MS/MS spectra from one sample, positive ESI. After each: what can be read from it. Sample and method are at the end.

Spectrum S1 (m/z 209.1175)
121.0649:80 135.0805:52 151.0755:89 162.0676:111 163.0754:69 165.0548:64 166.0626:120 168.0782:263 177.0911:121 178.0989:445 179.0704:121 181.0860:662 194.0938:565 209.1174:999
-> Ion formula C12H17O3+; adduct and structure open. It comes off at 6.8 min.
Peak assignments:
209.1174 C12H17O3+ precursor
194.0938 C11H14O3+•
181.0860 C10H13O3+
179.0704 C10H11O3+
178.0989 C11H14O2+•
177.0911 C11H13O2+
168.0782 C9H12O3+•
166.0626 C9H10O3+•
165.0548 C9H9O3+
163.0754 C10H11O2+
162.0676 C10H10O2+•
151.0755 C9H11O2+
135.0805 C9H11O+
121.0649 C8H9O+

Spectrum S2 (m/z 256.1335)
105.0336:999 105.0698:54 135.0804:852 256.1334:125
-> Ion formula C16H18NO2+; adduct and structure open. It comes off at 6.2 min.
Peak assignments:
256.1334 C16H18NO2+ precursor
135.0804 C9H11O+
105.0698 C8H9+
105.0336 C7H5O+

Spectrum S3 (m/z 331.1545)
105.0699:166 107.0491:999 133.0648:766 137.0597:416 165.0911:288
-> Likely formula C19H22O5 ([M+H]+, ion C19H23O5+). It comes off at 7.0 min.
Structure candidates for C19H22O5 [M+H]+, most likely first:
COc1cc(CCCOC(=O)CCc2ccc(O)cc2)ccc1O (30%)
not listed (70%)
Peak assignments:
165.0911 C10H13O2+
137.0597 C8H9O2+
133.0648 C9H9O+
107.0491 C7H7O+
105.0699 C8H9+

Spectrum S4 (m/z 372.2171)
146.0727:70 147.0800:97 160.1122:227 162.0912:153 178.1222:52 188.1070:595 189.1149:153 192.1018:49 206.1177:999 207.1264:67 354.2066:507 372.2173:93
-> Ion formula C22H30NO4+; adduct and structure open. It comes off at 6.0 min.
Peak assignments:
372.2173 C22H30NO4+ precursor
354.2066 C22H28NO3+
206.1177 C12H16NO2+
192.1018 C11H14NO2+
189.1149 C12H15NO+•
188.1070 C12H14NO+
178.1222 C11H16NO+
162.0912 C10H12NO+
160.1122 C11H14N+
147.0800 C10H11O+

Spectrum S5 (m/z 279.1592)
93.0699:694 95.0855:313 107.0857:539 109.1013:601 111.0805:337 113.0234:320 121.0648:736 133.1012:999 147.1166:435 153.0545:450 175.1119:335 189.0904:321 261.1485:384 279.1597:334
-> Ion formula C16H23O4+; adduct and structure open. It comes off at 6.3 min.
Peak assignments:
279.1597 C16H23O4+ precursor
261.1485 C16H21O3+
189.0904 C12H13O2+
175.1119 C12H15O+
153.0545 C8H9O3+
147.1166 C11H15+
133.1012 C10H13+
121.0648 C8H9O+
113.0234 C5H5O3+
111.0805 C7H11O+
109.1013 C8H13+
107.0857 C8H11+
95.0855 C7H11+
93.0699 C7H9+

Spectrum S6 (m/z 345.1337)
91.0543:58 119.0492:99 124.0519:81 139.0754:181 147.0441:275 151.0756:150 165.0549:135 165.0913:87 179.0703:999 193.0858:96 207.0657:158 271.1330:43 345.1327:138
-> Likely formula C19H20O6 ([M+H]+, ion C19H21O6+). It comes off at 6.2 min.
Peak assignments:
345.1327 C19H21O6+ precursor
271.1330 C17H19O3+
207.0657 C11H11O4+
193.0858 C11H13O3+
179.0703 C10H11O3+
165.0913 C10H13O2+
165.0549 C9H9O3+
151.0756 C9H11O2+
147.0441 C9H7O2+
139.0754 C8H11O2+
119.0492 C8H7O+
91.0543 C7H7+

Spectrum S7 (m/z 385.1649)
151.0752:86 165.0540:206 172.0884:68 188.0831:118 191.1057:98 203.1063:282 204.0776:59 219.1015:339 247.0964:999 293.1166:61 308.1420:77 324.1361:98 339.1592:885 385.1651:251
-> Ion formula C22H25O6+; adduct and structure open. It comes off at 6.4 min.
Peak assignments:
385.1651 C22H25O6+ precursor
339.1592 C21H23O4+
293.1166 C19H17O3+
247.0964 C14H15O4+
219.1015 C13H15O3+
203.1063 C13H15O2+
191.1057 C12H15O2+
188.0831 C12H12O2+•
165.0540 C9H9O3+
151.0752 C9H11O2+

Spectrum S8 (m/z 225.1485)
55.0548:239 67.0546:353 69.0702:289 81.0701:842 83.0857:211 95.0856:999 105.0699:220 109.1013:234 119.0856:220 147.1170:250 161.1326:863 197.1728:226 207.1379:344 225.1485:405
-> Ion formula C13H21O3+; adduct and structure open. It comes off at 6.6 min.
Peak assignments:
225.1485 C13H21O3+ precursor
207.1379 C13H19O2+
161.1326 C12H17+
147.1170 C11H15+
119.0856 C9H11+
109.1013 C8H13+
105.0699 C8H9+
95.0856 C7H11+
83.0857 C6H11+
81.0701 C6H9+
69.0702 C5H9+
67.0546 C5H7+
55.0548 C4H7+

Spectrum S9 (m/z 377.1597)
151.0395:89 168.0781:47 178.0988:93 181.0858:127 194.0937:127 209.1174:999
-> 3-methoxy-4-[1-(3,4,5-trimethoxyphenyl)propan-2-yloxy]benzoic acid, C20H24O7, [M+H]+, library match (level 2). SMILES COc1cc(C(=O)O)ccc1OC(C)Cc1cc(OC)c(OC)c(OC)c1. It comes off at 6.8 min.
Peak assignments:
209.1174 C12H17O3+ (*C(C)Cc1cc(OC)c(OC)c(OC)c1)
194.0937 C11H14O3+•
181.0858 C10H13O3+ (*Cc1cc(OC)c(OC)c(OC)c1)
151.0395 C8H7O3+ (*c1ccc(C(=O)O)cc1OC)

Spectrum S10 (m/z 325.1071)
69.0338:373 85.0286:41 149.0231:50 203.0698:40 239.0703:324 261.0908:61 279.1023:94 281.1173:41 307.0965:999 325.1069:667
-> Ion formula C19H17O5+; adduct and structure open. It comes off at 6.1 min.
Peak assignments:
325.1069 C19H17O5+ precursor
307.0965 C19H15O4+
281.1173 C18H17O3+
279.1023 C18H15O3+
261.0908 C18H13O2+
239.0703 C15H11O3+
203.0698 C12H11O3+
149.0231 C8H5O3+
85.0286 C4H5O2+
69.0338 C4H5O+

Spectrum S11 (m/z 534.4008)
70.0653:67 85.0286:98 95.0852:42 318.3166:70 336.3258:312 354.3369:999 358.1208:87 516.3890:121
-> Likely formula C28H55NO8 ([M+H]+, ion C28H56NO8+). It comes off at 6.4 min.
Peak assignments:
516.3890 C28H54NO7+
354.3369 C22H44NO2+
336.3258 C22H42NO+
95.0852 C7H11+
85.0286 C4H5O2+
70.0653 C4H8N+

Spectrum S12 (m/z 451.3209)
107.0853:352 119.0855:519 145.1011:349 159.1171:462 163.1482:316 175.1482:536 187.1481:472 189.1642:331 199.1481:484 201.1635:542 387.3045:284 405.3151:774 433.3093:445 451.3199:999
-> Ion formula C30H43O3+; adduct and structure open. It comes off at 5.9 min.
Peak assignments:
451.3199 C30H43O3+ precursor
433.3093 C30H41O2+
405.3151 C29H41O+
387.3045 C29H39+
201.1635 C15H21+
199.1481 C15H19+
189.1642 C14H21+
187.1481 C14H19+
175.1482 C13H19+
163.1482 C12H19+
159.1171 C12H15+
145.1011 C11H13+
119.0855 C9H11+
107.0853 C8H11+

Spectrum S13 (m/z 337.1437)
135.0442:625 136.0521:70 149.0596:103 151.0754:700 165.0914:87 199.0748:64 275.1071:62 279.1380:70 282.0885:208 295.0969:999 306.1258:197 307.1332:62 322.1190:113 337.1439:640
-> Ion formula C21H21O4+; adduct and structure open. It comes off at 6.7 min.
Peak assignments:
337.1439 C21H21O4+ precursor
322.1190 C20H18O4+•
307.1332 C20H19O3+
306.1258 C20H18O3+•
295.0969 C18H15O4+
282.0885 C17H14O4+•
279.1380 C19H19O2+
275.1071 C19H15O2+
199.0748 C13H11O2+
165.0914 C10H13O2+
151.0754 C9H11O2+
149.0596 C9H9O2+
135.0442 C8H7O2+

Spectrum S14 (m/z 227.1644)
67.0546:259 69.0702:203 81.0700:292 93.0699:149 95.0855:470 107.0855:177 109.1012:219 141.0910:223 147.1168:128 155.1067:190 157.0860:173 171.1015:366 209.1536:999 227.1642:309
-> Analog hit: 12-Hydroxy lauric acid | O=C(O)CCCCCCCCCCCO | [M+H-2H2O]+ | delta +46.0055 | +CH2O2. That gives C13H23O3+. The scaffold is a hypothesis. It comes off at 5.8 min.
Peak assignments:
227.1642 C13H23O3+ precursor
209.1536 C13H21O2+
171.1015 C9H15O3+
157.0860 C8H13O3+
155.1067 C9H15O2+
141.0910 C8H13O2+
109.1012 C8H13+
107.0855 C8H11+
95.0855 C7H11+
93.0699 C7H9+
81.0700 C6H9+
69.0702 C5H9+
67.0546 C5H7+

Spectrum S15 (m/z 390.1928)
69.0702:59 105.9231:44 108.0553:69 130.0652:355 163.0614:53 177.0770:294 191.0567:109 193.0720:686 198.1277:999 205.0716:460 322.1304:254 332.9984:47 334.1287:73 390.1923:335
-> Tentative: Roquefortine C (C22H23N5O2, [M+H]+), C=CC(C)(C)C12CC3C(=O)NC(=Cc4cnc[nH]4)C(=O)N3C1Nc1ccccc12, or a close isomer. It comes off at 6.5 min.
Peak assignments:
390.1923 C22H24N5O2+ precursor
334.1287 C18H16N5O2+
322.1304 C17H16N5O2+
205.0716 C9H9N4O2+
198.1277 C14H16N+
193.0720 C8H9N4O2+
191.0567 C8H7N4O2+
163.0614 C7H7N4O+
130.0652 C9H8N+
69.0702 C5H9+

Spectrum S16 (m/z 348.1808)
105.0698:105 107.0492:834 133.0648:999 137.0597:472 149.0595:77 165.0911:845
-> Likely formula C19H22O5 ([M+NH4]+, ion C19H26NO5+). It comes off at 7.0 min.
Structure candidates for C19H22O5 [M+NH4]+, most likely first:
COc1cc(CCCOC(=O)CCc2ccc(O)cc2)ccc1O (26%)
not listed (74%)
Peak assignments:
165.0911 C10H13O2+
149.0595 C9H9O2+
137.0597 C8H9O2+
133.0648 C9H9O+
107.0492 C7H7O+
105.0698 C8H9+

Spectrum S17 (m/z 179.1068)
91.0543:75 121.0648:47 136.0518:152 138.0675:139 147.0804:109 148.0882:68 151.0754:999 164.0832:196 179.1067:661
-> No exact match. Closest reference: 1-(3,4-dimethoxyphenyl)-2-methylpropan-2-ol, COc1ccc(CC(C)(C)O)cc1OC ([M+H-H2O]+ 193.1223), shifted by -14.0157 (-CH2). That gives C11H15O2+. The link is tentative. It comes off at 6.5 min.
Peak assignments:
179.1067 C11H15O2+ precursor
164.0832 C10H12O2+•
151.0754 C9H11O2+
147.0804 C10H11O+
138.0675 C8H10O2+•
136.0518 C8H8O2+•
121.0648 C8H9O+
91.0543 C7H7+

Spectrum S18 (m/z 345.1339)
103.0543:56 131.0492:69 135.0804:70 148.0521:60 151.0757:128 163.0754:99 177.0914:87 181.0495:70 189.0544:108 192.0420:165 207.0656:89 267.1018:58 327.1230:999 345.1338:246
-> Likely formula C19H20O6 ([M+H]+, ion C19H21O6+). It comes off at 6.6 min.
Peak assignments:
345.1338 C19H21O6+ precursor
327.1230 C19H19O5+
267.1018 C17H15O3+
207.0656 C11H11O4+
192.0420 C10H8O4+•
189.0544 C11H9O3+
181.0495 C9H9O4+
177.0914 C11H13O2+
163.0754 C10H11O2+
151.0757 C9H11O2+
135.0804 C9H11O+
131.0492 C9H7O+
103.0543 C8H7+

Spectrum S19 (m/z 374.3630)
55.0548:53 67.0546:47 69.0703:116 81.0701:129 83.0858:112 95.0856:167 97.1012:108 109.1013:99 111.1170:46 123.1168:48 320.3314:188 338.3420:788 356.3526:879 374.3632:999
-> Likely formula C22H47NO3 ([M+H]+, ion C22H48NO3+). It comes off at 6.7 min.
Peak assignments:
374.3632 C22H48NO3+ precursor
356.3526 C22H46NO2+
338.3420 C22H44NO+
320.3314 C22H42N+
123.1168 C9H15+
111.1170 C8H15+
109.1013 C8H13+
97.1012 C7H13+
95.0856 C7H11+
83.0858 C6H11+
81.0701 C6H9+
69.0703 C5H9+
67.0546 C5H7+
55.0548 C4H7+

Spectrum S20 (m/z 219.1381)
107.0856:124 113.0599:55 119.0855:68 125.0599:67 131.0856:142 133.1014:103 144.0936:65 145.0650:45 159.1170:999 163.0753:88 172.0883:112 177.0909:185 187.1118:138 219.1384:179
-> Ion formula C14H19O2+; adduct and structure open. It comes off at 6.8 min.
Peak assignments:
219.1384 C14H19O2+ precursor
187.1118 C13H15O+
177.0909 C11H13O2+
172.0883 C12H12O+•
163.0753 C10H11O2+
159.1170 C12H15+
145.0650 C10H9O+
133.1014 C10H13+
131.0856 C10H11+
125.0599 C7H9O2+
119.0855 C9H11+
113.0599 C6H9O2+
107.0856 C8H11+

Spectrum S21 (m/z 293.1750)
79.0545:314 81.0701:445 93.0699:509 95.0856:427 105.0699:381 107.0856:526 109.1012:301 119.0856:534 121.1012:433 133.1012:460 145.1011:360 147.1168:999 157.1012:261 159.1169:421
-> Level 3: related to the [M+H]+ ion of 3-HYDROXY-4-(SUCCIN-2-YL)-CARYOLANE delta-LACTONE, CC12CCC3C(CC3(C)C)C3(C1)OC(=O)CC(C(=O)O)C3CC2, with -C2H4 (-28.0313 Da). So [M+H]+ of C17H24O4. Treat the relationship as a lead only. It comes off at 7.0 min.
Peak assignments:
159.1169 C12H15+
157.1012 C12H13+
147.1168 C11H15+
145.1011 C11H13+
133.1012 C10H13+
121.1012 C9H13+
119.0856 C9H11+
109.1012 C8H13+
107.0856 C8H11+
105.0699 C8H9+
95.0856 C7H11+
93.0699 C7H9+
81.0701 C6H9+
79.0545 C6H7+

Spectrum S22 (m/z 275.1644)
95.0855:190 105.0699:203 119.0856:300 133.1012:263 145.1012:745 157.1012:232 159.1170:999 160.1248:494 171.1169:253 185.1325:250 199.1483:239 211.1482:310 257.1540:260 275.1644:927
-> Level 3: related to the [M+H-H2O]+ ion of a known compound, CC1(C(=O)O)CCCC2(C)C1CCC13CC(CCC21)C1(CO)OC31, with -C3H6 (-42.0470 Da). Ion formula C17H23O3+. The formula is firmer than the structure. It comes off at 7.0 min.
Peak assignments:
275.1644 C17H23O3+ precursor
257.1540 C17H21O2+
211.1482 C16H19+
199.1483 C15H19+
185.1325 C14H17+
171.1169 C13H15+
159.1170 C12H15+
157.1012 C12H13+
145.1012 C11H13+
133.1012 C10H13+
119.0856 C9H11+
105.0699 C8H9+
95.0855 C7H11+

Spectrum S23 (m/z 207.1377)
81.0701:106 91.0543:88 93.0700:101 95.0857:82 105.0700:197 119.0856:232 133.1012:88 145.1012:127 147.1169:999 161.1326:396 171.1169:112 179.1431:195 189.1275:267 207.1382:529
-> Ion formula C13H19O2+; adduct and structure open. It comes off at 6.7 min.
Peak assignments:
207.1382 C13H19O2+ precursor
189.1275 C13H17O+
179.1431 C12H19O+
171.1169 C13H15+
161.1326 C12H17+
147.1169 C11H15+
145.1012 C11H13+
133.1012 C10H13+
119.0856 C9H11+
105.0700 C8H9+
95.0857 C7H11+
93.0700 C7H9+
91.0543 C7H7+
81.0701 C6H9+

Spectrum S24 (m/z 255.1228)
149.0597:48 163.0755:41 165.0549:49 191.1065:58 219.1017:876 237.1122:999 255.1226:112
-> Likely formula C13H18O5 ([M+H]+, ion C13H19O5+). It comes off at 6.3 min.
Structure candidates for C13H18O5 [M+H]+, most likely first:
Phomalone, CCCC(=O)c1c(OC)cc(O)c(CCO)c1O (22%)
not listed (78%)
Peak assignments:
255.1226 C13H19O5+ precursor
237.1122 C13H17O4+
219.1017 C13H15O3+
191.1065 C12H15O2+
165.0549 C9H9O3+
163.0755 C10H11O2+
149.0597 C9H9O2+

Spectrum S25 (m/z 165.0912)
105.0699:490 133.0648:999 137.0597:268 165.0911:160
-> Ion formula C10H13O2+; adduct and structure open. It comes off at 7.0 min.
Peak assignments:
165.0911 C10H13O2+ precursor
137.0597 C8H9O2+
133.0648 C9H9O+
105.0699 C8H9+

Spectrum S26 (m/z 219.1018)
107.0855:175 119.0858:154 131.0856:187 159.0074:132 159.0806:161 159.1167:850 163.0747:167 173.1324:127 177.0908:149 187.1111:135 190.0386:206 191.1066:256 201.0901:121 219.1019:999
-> Ion formula C13H15O3+; adduct and structure open. It comes off at 6.3 min.
Peak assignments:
219.1019 C13H15O3+ precursor
201.0901 C13H13O2+
191.1066 C12H15O2+
177.0908 C11H13O2+
163.0747 C10H11O2+
159.0806 C11H11O+
131.0856 C10H11+
119.0858 C9H11+
107.0855 C8H11+

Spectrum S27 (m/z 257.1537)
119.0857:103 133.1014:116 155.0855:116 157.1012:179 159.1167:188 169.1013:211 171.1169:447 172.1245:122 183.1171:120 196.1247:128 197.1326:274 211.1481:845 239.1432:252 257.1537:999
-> Level 3: related to the [M+H]+ ion of Dehydrocostus lactone, C=C1C(=O)OC2C1CCC(=C)C1CCC(=C)C12, with +C2H2 (+26.0157 Da). Likely C17H20O2, observed as [M+H]+. Probably C2H2 more (two carbons and a double bond); the site is not known. The link is tentative. Possibly an in-source product of S22. It comes off at 7.0 min.
Peak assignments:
257.1537 C17H21O2+ precursor
239.1432 C17H19O+
211.1481 C16H19+
197.1326 C15H17+
196.1247 C15H16+•
183.1171 C14H15+
172.1245 C13H16+•
171.1169 C13H15+
169.1013 C13H13+
159.1167 C12H15+
157.1012 C12H13+
155.0855 C12H11+
133.1014 C10H13+
119.0857 C9H11+

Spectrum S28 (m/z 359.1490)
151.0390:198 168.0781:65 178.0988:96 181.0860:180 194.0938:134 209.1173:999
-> Ion formula C20H23O6+; adduct and structure open. It comes off at 6.7 min.
Structure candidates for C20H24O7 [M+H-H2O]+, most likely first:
COc1cc(C(=O)O)ccc1OC(C)Cc1cc(OC)c(OC)c(OC)c1 (22%)
not listed (78%)
Peak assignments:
209.1173 C12H17O3+
194.0938 C11H14O3+•
181.0860 C10H13O3+
151.0390 C8H7O3+

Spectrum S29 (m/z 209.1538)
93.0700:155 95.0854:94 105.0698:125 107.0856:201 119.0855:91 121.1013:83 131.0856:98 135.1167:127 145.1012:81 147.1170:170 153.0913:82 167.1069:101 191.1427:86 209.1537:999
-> Ion formula C13H21O2+; adduct and structure open. It comes off at 5.8 min.
Peak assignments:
209.1537 C13H21O2+ precursor
191.1427 C13H19O+
167.1069 C10H15O2+
153.0913 C9H13O2+
147.1170 C11H15+
145.1012 C11H13+
135.1167 C10H15+
131.0856 C10H11+
121.1013 C9H13+
119.0855 C9H11+
107.0856 C8H11+
105.0698 C8H9+
95.0854 C7H11+
93.0700 C7H9+

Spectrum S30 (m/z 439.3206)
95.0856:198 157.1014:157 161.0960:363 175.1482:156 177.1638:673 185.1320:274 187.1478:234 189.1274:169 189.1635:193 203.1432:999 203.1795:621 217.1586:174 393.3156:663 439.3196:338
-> Ion formula C29H43O3+; adduct and structure open. It comes off at 5.9 min.
Peak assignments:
439.3196 C29H43O3+ precursor
393.3156 C28H41O+
217.1586 C15H21O+
203.1795 C15H23+
203.1432 C14H19O+
189.1635 C14H21+
189.1274 C13H17O+
187.1478 C14H19+
185.1320 C14H17+
177.1638 C13H21+
175.1482 C13H19+
161.0960 C11H13O+
157.1014 C12H13+
95.0856 C7H11+

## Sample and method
MS platform: Q Exactive
Preparation in this study: Natural product library plates analysed by LC-MS/MS, Q Exactive, positive ionisation mode.
Material: natural product library plate
Method: Q Exactive, positive mode
Study: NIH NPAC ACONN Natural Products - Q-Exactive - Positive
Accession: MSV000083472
